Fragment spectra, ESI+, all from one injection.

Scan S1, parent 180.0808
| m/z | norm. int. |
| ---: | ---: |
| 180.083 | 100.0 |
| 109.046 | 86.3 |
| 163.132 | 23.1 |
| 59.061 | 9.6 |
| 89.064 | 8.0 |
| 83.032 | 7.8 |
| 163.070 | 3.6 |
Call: Unknown. It comes off at 1.1 min.

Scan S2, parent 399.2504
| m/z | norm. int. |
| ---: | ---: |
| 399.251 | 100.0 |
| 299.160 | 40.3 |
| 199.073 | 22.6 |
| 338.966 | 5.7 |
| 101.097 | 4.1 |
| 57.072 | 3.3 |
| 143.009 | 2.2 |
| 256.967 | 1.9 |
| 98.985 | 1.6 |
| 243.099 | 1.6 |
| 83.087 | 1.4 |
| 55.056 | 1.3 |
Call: Putatively Tri(butoxyethyl)phosphate (C18H39O7P, [M+H]+): CCCCOCCOP(=O)(OCCOCCCC)OCCOCCCC. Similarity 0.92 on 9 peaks. It comes off at 1.2 min.

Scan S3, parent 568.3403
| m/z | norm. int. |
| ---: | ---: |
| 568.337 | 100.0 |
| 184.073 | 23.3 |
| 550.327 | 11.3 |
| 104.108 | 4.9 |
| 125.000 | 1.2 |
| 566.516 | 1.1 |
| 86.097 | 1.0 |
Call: [M+H]+ of LPC 22:6, C30H50NO7P (rule-based lipid annotation). It comes off at 1.3 min.

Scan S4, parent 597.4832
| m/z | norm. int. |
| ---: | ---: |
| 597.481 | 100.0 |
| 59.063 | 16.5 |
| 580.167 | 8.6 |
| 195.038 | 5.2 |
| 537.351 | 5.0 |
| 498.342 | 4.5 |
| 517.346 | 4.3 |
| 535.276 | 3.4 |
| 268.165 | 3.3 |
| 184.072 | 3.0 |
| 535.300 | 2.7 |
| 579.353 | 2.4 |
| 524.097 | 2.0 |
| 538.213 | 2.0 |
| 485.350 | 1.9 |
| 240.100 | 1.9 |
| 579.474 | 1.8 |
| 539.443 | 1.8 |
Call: Not annotated. It comes off at 1.6 min.

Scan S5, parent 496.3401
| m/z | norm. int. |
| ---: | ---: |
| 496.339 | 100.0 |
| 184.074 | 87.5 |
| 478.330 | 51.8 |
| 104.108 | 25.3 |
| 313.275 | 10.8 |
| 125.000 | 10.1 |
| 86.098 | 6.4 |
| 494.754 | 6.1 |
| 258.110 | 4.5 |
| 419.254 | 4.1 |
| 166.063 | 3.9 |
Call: Fragments are those of a lysophosphatidylcholine. Mass fits LPC 16:0, C24H50NO7P, as [M+H]+. The spectrum gives chain length, not branching or attachment site. It comes off at 1.6 min.

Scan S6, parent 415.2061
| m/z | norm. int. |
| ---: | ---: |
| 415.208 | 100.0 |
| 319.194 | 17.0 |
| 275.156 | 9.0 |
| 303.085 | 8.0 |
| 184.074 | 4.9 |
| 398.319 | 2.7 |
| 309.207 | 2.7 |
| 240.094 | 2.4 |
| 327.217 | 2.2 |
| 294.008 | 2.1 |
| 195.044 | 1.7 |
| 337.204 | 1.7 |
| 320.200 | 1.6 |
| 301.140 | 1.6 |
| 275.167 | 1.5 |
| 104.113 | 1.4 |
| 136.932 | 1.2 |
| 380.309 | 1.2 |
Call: Unknown. It comes off at 2.0 min.

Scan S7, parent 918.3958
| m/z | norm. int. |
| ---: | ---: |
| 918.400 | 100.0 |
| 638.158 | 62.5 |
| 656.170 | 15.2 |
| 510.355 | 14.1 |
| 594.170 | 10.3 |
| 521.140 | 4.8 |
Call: Unassigned. It comes off at 2.0 min.

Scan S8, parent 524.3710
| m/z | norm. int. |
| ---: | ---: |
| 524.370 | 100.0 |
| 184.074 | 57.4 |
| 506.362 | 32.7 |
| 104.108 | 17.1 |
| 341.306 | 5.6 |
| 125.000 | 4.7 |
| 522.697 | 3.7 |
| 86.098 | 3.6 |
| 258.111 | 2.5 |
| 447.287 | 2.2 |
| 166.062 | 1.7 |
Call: [M+H]+ of LPC 18:0, C26H54NO7P (rule-based lipid annotation). It comes off at 2.4 min.

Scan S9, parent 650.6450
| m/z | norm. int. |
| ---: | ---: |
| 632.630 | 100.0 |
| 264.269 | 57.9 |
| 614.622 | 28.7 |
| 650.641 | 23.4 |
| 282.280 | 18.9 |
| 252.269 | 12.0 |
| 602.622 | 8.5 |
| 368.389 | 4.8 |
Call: Cer 18:1;O2/24:0, C42H83NO3, [M+H]+; ceramide by its class-specific fragments. It comes off at 8.9 min.

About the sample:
Organism: Homo sapiens
Method: QTOF positive mode
Clinical group: treatment-resistant depression
Treatment: electroconvulsive therapy
Time: about 3 weeks, before tenth ECT
Material: blood plasma
Title: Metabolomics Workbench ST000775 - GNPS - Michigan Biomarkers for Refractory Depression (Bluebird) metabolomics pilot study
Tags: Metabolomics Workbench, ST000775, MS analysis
